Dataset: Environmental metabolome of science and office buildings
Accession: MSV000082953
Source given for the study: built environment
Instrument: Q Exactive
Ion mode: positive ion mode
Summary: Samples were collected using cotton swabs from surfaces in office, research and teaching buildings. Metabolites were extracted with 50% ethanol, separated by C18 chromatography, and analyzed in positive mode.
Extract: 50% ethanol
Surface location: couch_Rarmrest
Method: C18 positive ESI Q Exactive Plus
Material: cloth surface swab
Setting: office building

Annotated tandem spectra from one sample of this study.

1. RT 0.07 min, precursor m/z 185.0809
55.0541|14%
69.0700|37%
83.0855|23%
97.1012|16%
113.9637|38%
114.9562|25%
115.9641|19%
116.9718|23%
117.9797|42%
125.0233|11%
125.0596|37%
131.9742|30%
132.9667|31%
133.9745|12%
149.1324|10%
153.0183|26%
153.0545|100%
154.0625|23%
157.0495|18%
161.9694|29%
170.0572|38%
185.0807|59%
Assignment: Ion C9H13O4+, likely [M+H]+ of C9H12O4; structure open. Estimated probability 0.98.
Annotated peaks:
- 55.0541 = C4H7+
- 69.0700 = C5H9+
- 83.0855 = C6H11+
- 97.1012 = C7H13+ (C2O4 lost)
- 125.0233 = C6H5O3+ (C3H8O lost)
- 125.0596 = C7H9O2+ (C2H4O2 lost)
- 153.0545 = C8H9O3+ (CH4O lost)
- 154.0625 = C8H10O3+•
- 157.0495 = C7H9O4+ (C2H4 lost)
- 170.0572 = C8H10O4+•
- 185.0807 = C9H13O4+ precursor

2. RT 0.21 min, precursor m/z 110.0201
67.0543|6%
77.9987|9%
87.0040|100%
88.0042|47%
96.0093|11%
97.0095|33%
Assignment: Not annotated.

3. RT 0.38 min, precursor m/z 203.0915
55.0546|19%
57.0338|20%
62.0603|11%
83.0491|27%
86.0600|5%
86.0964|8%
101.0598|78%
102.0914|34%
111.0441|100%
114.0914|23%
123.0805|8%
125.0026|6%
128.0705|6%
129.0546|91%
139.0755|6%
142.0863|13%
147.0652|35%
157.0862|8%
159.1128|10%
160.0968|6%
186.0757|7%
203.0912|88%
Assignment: The ion is C9H15O5+. Estimated probability 1.00.
Annotated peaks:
- 55.0546 = C4H7+
- 57.0338 = C3H5O+
- 83.0491 = C5H7O+
- 101.0598 = C5H9O2+
- 111.0441 = C6H7O2+ (C3H8O3 lost)
- 123.0805 = C8H11O+ (CH4O4 lost)
- 129.0546 = C6H9O3+ (C3H6O2 lost)
- 139.0755 = C8H11O2+ (CH2O2 + H2O lost)
- 147.0652 = C6H11O4+ (C3H4O lost)
- 157.0862 = C8H13O3+ (CH2O2 lost)
- 203.0912 = C9H15O5+ precursor
Chance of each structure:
- 6-(2,3-dihydroxypropoxy)-6-oxohexanoic acid, O=C(O)CCCCC(=O)OCC(O)CO as [M+H-H2O]+ 0.09
- 6-(oxiran-2-ylmethoxy)-6-oxohexanoic acid, O=C(O)CCCCC(=O)OCC1CO1 as [M+H]+ 0.03
- O=C1CCCCC(=O)OCC(O)CO1 as [M+H]+ (in silico) 0.03
- none of these 0.85

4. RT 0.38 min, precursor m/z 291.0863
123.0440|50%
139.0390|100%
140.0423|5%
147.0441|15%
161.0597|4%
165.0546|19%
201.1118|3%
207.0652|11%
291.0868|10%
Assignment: C15H14O6, seen as [M+H]+. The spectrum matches epicatechin, Oc1cc(O)c2c(c1)OC(c1ccc(O)c(O)c1)C(O)C2 (MSI level 2). Ambiguous: 3`,4,4`,5,7-Pentahydroxyflavan (Oc1cc(O)c2c(c1)OC(c1ccc(O)c(O)c1)CC2O) fits too.
Annotated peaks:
- 123.0440 = C7H7O2+
- 139.0390 = C7H7O3+
- 147.0441 = C9H7O2+
- 161.0597 = C10H9O2+
- 165.0546 = C9H9O3+
- 207.0652 = C11H11O4+ (C4H4O2 lost)
- 291.0868 = C15H15O6+ precursor

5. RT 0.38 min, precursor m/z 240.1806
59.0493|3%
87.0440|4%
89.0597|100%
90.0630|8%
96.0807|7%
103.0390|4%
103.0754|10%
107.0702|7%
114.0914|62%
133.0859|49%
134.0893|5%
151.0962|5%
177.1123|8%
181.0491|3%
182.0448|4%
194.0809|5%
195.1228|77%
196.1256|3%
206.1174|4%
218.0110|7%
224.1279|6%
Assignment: The ion is C10H26NO5+. Estimated probability 0.99.
Annotated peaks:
- 89.0597 = C4H9O2+
- 103.0754 = C5H11O2+
- 107.0702 = C4H11O3+
- 151.0962 = C6H15O4+ (C4H11NO lost)
- 177.1123 = C8H17O4+ (C2H9NO lost)
- 195.1228 = C8H19O5+ (C2H7N lost)

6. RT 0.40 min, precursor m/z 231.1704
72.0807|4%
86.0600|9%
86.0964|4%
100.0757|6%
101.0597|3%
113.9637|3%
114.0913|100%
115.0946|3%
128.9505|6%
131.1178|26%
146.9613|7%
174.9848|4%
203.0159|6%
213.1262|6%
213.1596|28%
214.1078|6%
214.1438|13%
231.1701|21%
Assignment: The ion is C11H23N2O3+. Estimated probability 0.96.
Annotated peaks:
- 86.0600 = C4H8NO+
- 86.0964 = C5H12N+
- 100.0757 = C5H10NO+
- 114.0913 = C6H12NO+
- 131.1178 = C6H15N2O+
- 213.1596 = C11H21N2O2+ (H2O lost)
- 214.1438 = C11H20NO3+ (NH3 lost)
- 231.1701 = C11H23N2O3+ precursor
Chance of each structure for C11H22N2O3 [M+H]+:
- 6-(5-hydroxypentanoylamino)hexanamide, NC(=O)CCCCCNC(=O)CCCCO 0.24
- none of these 0.76

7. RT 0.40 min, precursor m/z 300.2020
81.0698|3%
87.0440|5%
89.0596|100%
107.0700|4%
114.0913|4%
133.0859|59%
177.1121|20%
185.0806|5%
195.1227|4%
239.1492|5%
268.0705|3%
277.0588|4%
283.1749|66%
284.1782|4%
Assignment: [M+NH4]+ of C12H26O7: Hexaethylene glycol, OCCOCCOCCOCCOCCOCCO. Estimated probability 0.92.
Annotated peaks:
- 87.0440 = C4H7O2+
- 89.0596 = C4H9O2+
- 133.0859 = C6H13O3+
- 195.1227 = C8H19O5+
- 239.1492 = C10H23O6+ (C2H7NO lost)
- 283.1749 = C12H27O7+ (NH3 lost)
Chance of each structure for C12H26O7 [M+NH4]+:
- Hexaethylene glycol, OCCOCCOCCOCCOCCOCCO 0.92
- none of these 0.08

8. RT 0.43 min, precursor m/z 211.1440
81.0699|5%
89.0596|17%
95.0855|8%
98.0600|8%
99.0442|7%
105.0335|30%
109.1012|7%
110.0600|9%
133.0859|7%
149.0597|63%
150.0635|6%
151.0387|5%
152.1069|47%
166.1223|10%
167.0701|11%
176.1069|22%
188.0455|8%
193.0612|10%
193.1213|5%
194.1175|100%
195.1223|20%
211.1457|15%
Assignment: The ion is C11H19N2O2+. Estimated probability 1.00.
Annotated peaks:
- 81.0699 = C6H9+
- 95.0855 = C7H11+
- 98.0600 = C5H8NO+
- 99.0442 = C5H7O2+
- 105.0335 = C7H5O+
- 109.1012 = C8H13+
- 110.0600 = C6H8NO+
- 152.1069 = C9H14NO+ (C2H5NO lost)
- 166.1223 = C10H16NO+ (CH3NO lost)
- 176.1069 = C11H14NO+ (H2O + NH3 lost)
- 194.1175 = C11H16NO2+ (NH3 lost)
- 211.1457 = C11H19N2O2+ precursor

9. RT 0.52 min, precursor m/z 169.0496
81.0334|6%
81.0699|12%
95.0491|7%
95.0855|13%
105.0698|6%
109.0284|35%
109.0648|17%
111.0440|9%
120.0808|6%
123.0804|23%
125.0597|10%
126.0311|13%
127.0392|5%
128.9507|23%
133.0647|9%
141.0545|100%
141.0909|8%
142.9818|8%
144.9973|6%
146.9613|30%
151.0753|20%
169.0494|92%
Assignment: Ion C8H9O4+, likely [M+H]+ of C8H8O4; structure open. Estimated probability 0.97.
Annotated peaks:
- 81.0334 = C5H5O+ (C3H4O3 lost)
- 81.0699 = C6H9+ (C2O4 lost)
- 95.0491 = C6H7O+ (C2H2O3 lost)
- 109.0284 = C6H5O2+ (C2H4O2 lost)
- 111.0440 = C6H7O2+ (C2H2O2 lost)
- 125.0597 = C7H9O2+ (CO2 lost)
- 126.0311 = C6H6O3+•
- 127.0392 = C6H7O3+ (C2H2O lost)
- 141.0545 = C7H9O3+ (CO lost)
- 169.0494 = C8H9O4+ precursor
Chance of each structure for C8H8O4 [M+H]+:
- 2,6-Dimethoxyquinone, COC1=CC(=O)C=C(OC)C1=O 0.18
- 2,5-Dimethoxy-1,4-benzoquinone, COC1=CC(=O)C(OC)=CC1=O 0.14
- 4,5-dimethoxycyclohexa-3,5-diene-1,2-dione, COC1=CC(=O)C(=O)C=C1OC 0.05
- 3,5-dimethoxycyclohexa-3,5-diene-1,2-dione, COC1=CC(=O)C(=O)C(OC)=C1 0.04
- none of these 0.59

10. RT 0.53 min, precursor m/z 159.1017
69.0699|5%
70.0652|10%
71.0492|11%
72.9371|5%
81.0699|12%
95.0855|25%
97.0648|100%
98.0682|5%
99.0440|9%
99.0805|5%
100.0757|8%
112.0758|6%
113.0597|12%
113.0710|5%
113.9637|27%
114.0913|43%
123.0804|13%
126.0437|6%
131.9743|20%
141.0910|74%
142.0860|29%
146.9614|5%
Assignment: Ion C8H15O3+, likely [M+H]+ of C8H14O3; structure open. Estimated probability 0.97.
Annotated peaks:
- 69.0699 = C5H9+ (C3H6O3 lost)
- 71.0492 = C4H7O+ (C4H8O2 lost)
- 81.0699 = C6H9+ (C2H6O3 lost)
- 95.0855 = C7H11+ (CH2O2 + H2O lost)
- 97.0648 = C6H9O+ (C2H6O2 lost)
- 99.0440 = C5H7O2+ (C3H8O lost)
- 99.0805 = C6H11O+ (C2H4O2 lost)
- 113.0597 = C6H9O2+ (C2H6O lost)
- 123.0804 = C8H11O+ (2 H2O lost)
- 141.0910 = C8H13O2+ (H2O lost)

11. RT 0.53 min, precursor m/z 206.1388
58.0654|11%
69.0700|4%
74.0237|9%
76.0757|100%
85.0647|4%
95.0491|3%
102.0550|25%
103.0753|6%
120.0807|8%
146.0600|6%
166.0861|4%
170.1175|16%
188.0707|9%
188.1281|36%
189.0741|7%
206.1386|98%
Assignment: C9H19NO4, seen as [M+H]+. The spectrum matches Dexpanthenol, CC(C)(CO)C(O)C(=O)NCCCO (MSI level 2).
Annotated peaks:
- 58.0654 = C3H8N+
- 69.0700 = C5H9+
- 74.0237 = C2H4NO2+
- 76.0757 = C3H10NO+
- 85.0647 = C5H9O+
- 95.0491 = C6H7O+
- 102.0550 = C4H8NO2+
- 103.0753 = C5H11O2+
- 170.1175 = C9H16NO2+ (2 H2O lost)
- 188.1281 = C9H18NO3+ (H2O lost)
- 206.1386 = C9H20NO4+ precursor

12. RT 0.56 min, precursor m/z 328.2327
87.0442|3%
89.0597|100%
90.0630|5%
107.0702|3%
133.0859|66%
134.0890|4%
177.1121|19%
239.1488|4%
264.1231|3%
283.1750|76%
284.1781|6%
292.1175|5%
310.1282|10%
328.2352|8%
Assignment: Ion C14H34NO7+, likely [M+NH4]+ of C14H30O7; structure open. Likely class: Organooxygen compounds. Estimated probability 0.92.
Annotated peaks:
- 89.0597 = C4H9O2+
- 133.0859 = C6H13O3+
- 177.1121 = C8H17O4+
- 283.1750 = C12H27O7+ (C2H7N lost)
- 328.2352 = C14H34NO7+ precursor
Chance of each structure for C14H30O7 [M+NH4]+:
- CCOCCOCCOCCOCCOCCOCCO 0.12
- CCC(O)COCCOCCOCCOCCOCCO 0.03
- none of these 0.85

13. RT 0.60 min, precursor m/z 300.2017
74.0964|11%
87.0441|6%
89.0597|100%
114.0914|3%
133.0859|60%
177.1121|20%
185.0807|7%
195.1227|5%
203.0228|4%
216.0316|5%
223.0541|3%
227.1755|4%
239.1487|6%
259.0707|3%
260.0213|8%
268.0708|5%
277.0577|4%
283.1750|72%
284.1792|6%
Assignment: [M+NH4]+ of C12H26O7: Hexaethylene glycol, OCCOCCOCCOCCOCCOCCO. Likely class: Organooxygen compounds. Estimated probability 0.91.
Annotated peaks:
- 87.0441 = C4H7O2+
- 89.0597 = C4H9O2+
- 133.0859 = C6H13O3+
- 195.1227 = C8H19O5+
- 239.1487 = C10H23O6+ (C2H7NO lost)
- 283.1750 = C12H27O7+ (NH3 lost)
Chance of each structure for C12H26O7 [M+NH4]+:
- Hexaethylene glycol, OCCOCCOCCOCCOCCOCCO 0.91
- none of these 0.09

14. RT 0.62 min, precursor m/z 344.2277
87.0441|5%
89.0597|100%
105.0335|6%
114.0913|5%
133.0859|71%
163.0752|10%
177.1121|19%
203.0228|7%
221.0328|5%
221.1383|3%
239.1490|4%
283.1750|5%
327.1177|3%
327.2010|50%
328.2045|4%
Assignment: [M+NH4]+ of C14H30O8: heptaethylene glycol, OCCOCCOCCOCCOCCOCCOCCO. Likely class: Organooxygen compounds. Estimated probability 0.94.
Annotated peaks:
- 87.0441 = C4H7O2+
- 89.0597 = C4H9O2+
- 105.0335 = C7H5O+
- 133.0859 = C6H13O3+
- 163.0752 = C10H11O2+
- 177.1121 = C8H17O4+
- 283.1750 = C12H27O7+ (C2H7NO lost)
- 327.2010 = C14H31O8+ (NH3 lost)
Chance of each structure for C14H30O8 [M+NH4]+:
- heptaethylene glycol, OCCOCCOCCOCCOCCOCCOCCO 0.94
- none of these 0.06

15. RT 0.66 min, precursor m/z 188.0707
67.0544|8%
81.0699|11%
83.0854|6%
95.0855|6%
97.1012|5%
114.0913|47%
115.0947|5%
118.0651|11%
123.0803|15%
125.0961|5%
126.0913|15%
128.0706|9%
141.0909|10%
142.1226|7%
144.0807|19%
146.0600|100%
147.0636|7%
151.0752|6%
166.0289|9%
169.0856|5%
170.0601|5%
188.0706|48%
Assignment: The ion is C11H10NO2+. Estimated probability 0.99.
Annotated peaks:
- 67.0544 = C5H7+
- 118.0651 = C8H8N+ (C3H2O2 lost)
- 144.0807 = C10H10N+ (CO2 lost)
- 146.0600 = C9H8NO+ (C2H2O lost)
- 170.0601 = C11H8NO+ (H2O lost)
- 188.0706 = C11H10NO2+ precursor

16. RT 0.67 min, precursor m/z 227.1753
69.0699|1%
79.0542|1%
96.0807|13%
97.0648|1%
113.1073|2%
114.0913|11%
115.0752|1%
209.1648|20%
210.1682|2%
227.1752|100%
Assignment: The ion is C12H23N2O2+. Estimated probability 0.99.
Annotated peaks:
- 69.0699 = C5H9+
- 96.0807 = C6H10N+
- 113.1073 = C6H13N2+
- 114.0913 = C6H12NO+
- 115.0752 = C6H11O2+
- 209.1648 = C12H21N2O+ (H2O lost)
- 227.1752 = C12H23N2O2+ precursor

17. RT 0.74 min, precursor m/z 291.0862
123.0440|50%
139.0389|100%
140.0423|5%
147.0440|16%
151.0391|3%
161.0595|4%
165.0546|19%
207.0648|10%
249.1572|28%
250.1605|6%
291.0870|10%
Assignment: epicatechin, C15H14O6, [M+H]+, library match (level 2). SMILES Oc1cc(O)c2c(c1)OC(c1ccc(O)c(O)c1)C(O)C2 Ambiguous: 3`,4,4`,5,7-Pentahydroxyflavan (Oc1cc(O)c2c(c1)OC(c1ccc(O)c(O)c1)CC2O) fits too.
Annotated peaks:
- 123.0440 = C7H7O2+
- 139.0389 = C7H7O3+
- 147.0440 = C9H7O2+
- 151.0391 = C8H7O3+
- 161.0595 = C10H9O2+
- 165.0546 = C9H9O3+
- 207.0648 = C11H11O4+ (C4H4O2 lost)
- 291.0870 = C15H15O6+ precursor

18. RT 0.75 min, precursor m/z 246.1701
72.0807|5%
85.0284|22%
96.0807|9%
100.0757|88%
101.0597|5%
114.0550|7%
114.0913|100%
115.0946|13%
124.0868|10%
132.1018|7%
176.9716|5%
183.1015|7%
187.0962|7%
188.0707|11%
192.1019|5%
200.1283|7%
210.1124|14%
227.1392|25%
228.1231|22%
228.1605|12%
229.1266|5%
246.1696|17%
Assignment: The ion is C12H24NO4+. Estimated probability 0.99.
Annotated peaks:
- 72.0807 = C4H10N+
- 85.0284 = C4H5O2+
- 96.0807 = C6H10N+
- 100.0757 = C5H10NO+
- 101.0597 = C5H9O2+
- 114.0550 = C5H8NO2+
- 114.0913 = C6H12NO+
- 132.1018 = C6H14NO2+
- 183.1015 = C10H15O3+ (C2H9NO lost)
- 187.0962 = C9H15O4+ (C3H9N lost)
- 200.1283 = C10H18NO3+ (C2H6O lost)
- 246.1696 = C12H24NO4+ precursor

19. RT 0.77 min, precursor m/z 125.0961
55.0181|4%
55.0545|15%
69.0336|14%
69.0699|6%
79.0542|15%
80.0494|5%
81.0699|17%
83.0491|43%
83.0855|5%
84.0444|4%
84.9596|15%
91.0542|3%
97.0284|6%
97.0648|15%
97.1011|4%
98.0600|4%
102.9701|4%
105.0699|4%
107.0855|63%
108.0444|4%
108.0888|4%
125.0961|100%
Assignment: The ion is C8H13O+. Estimated probability 1.00.
Annotated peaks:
- 55.0181 = C3H3O+ (C5H10 lost)
- 55.0545 = C4H7+ (C4H6O lost)
- 69.0336 = C4H5O+ (C4H8 lost)
- 69.0699 = C5H9+ (C3H4O lost)
- 79.0542 = C6H7+ (C2H6O lost)
- 81.0699 = C6H9+ (C2H4O lost)
- 83.0491 = C5H7O+ (C3H6 lost)
- 83.0855 = C6H11+ (C2H2O lost)
- 91.0542 = C7H7+ (CH6O lost)
- 97.0648 = C6H9O+ (C2H4 lost)
- 97.1011 = C7H13+ (CO lost)
- 107.0855 = C8H11+ (H2O lost)
- 125.0961 = C8H13O+ precursor

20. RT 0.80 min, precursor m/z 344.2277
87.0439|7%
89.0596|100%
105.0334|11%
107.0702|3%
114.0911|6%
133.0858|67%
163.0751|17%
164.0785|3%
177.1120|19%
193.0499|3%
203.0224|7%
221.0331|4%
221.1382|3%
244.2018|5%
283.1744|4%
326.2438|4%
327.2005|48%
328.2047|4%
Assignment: [M+NH4]+ of C14H30O8: heptaethylene glycol, OCCOCCOCCOCCOCCOCCOCCO. Estimated probability 0.93.
Annotated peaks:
- 87.0439 = C4H7O2+
- 89.0596 = C4H9O2+
- 105.0334 = C7H5O+
- 133.0858 = C6H13O3+
- 163.0751 = C10H11O2+
- 177.1120 = C8H17O4+
- 283.1744 = C12H27O7+ (C2H7NO lost)
- 327.2005 = C14H31O8+ (NH3 lost)
Chance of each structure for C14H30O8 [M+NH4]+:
- heptaethylene glycol, OCCOCCOCCOCCOCCOCCOCCO 0.93
- none of these 0.07

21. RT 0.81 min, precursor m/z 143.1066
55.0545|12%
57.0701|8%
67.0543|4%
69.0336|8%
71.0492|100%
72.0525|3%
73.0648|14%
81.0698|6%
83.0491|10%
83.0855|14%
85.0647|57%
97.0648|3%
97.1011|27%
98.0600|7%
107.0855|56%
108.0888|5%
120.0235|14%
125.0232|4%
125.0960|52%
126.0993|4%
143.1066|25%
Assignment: The ion is C8H15O2+. Estimated probability 1.00.
Annotated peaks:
- 55.0545 = C4H7+ (C4H8O2 lost)
- 57.0701 = C4H9+ (C4H6O2 lost)
- 69.0336 = C4H5O+ (C4H10O lost)
- 71.0492 = C4H7O+ (C4H8O lost)
- 73.0648 = C4H9O+ (C4H6O lost)
- 81.0698 = C6H9+ (C2H6O2 lost)
- 83.0491 = C5H7O+ (C3H8O lost)
- 83.0855 = C6H11+ (C2H4O2 lost)
- 85.0647 = C5H9O+ (C3H6O lost)
- 97.1011 = C7H13+ (CH2O2 lost)
- 107.0855 = C8H11+ (2 H2O lost)
- 125.0960 = C8H13O+ (H2O lost)
- 143.1066 = C8H15O2+ precursor

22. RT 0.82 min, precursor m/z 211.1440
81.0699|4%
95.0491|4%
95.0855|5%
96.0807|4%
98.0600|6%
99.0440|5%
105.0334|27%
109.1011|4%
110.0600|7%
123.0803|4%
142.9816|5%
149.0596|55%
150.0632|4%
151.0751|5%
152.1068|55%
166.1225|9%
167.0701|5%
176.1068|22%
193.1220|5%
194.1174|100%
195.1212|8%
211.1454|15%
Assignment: The ion is C11H19N2O2+. Estimated probability 1.00.
Annotated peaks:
- 95.0855 = C7H11+
- 98.0600 = C5H8NO+
- 99.0440 = C5H7O2+
- 105.0334 = C7H5O+
- 109.1011 = C8H13+
- 110.0600 = C6H8NO+
- 123.0803 = C8H11O+ (C3H8N2O lost)
- 151.0751 = C9H11O2+ (C2H8N2 lost)
- 152.1068 = C9H14NO+ (C2H5NO lost)
- 166.1225 = C10H16NO+ (CH3NO lost)
- 176.1068 = C11H14NO+ (H2O + NH3 lost)
- 194.1174 = C11H16NO2+ (NH3 lost)
- 211.1454 = C11H19N2O2+ precursor

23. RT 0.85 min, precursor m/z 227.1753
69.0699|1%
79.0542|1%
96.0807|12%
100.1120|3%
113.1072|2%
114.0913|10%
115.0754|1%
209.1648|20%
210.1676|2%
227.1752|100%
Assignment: The ion is C12H23N2O2+. Estimated probability 0.99.
Annotated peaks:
- 69.0699 = C5H9+
- 96.0807 = C6H10N+
- 100.1120 = C6H14N+
- 113.1072 = C6H13N2+
- 114.0913 = C6H12NO+
- 209.1648 = C12H21N2O+ (H2O lost)
- 227.1752 = C12H23N2O2+ precursor

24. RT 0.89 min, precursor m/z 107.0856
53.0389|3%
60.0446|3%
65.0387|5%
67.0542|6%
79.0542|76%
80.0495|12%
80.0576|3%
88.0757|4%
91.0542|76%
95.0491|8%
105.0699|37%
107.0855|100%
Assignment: The ion is C8H11+. Possibly formed in the source. Estimated probability 1.00.
Annotated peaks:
- 65.0387 = C5H5+ (C3H6 lost)
- 67.0542 = C5H7+ (C3H4 lost)
- 79.0542 = C6H7+ (C2H4 lost)
- 91.0542 = C7H7+ (CH4 lost)
- 107.0855 = C8H11+ precursor

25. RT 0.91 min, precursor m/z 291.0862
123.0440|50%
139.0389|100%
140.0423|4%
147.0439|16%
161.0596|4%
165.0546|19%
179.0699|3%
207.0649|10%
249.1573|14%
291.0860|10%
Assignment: Level 2: epicatechin | C15H14O6 | [M+H]+ | Oc1cc(O)c2c(c1)OC(c1ccc(O)c(O)c1)C(O)C2 Could also be 3`,4,4`,5,7-Pentahydroxyflavan (Oc1cc(O)c2c(c1)OC(c1ccc(O)c(O)c1)CC2O).
Annotated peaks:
- 123.0440 = C7H7O2+
- 139.0389 = C7H7O3+
- 147.0439 = C9H7O2+
- 161.0596 = C10H9O2+
- 165.0546 = C9H9O3+
- 179.0699 = C10H11O3+
- 207.0649 = C11H11O4+ (C4H4O2 lost)
- 291.0860 = C15H15O6+ precursor
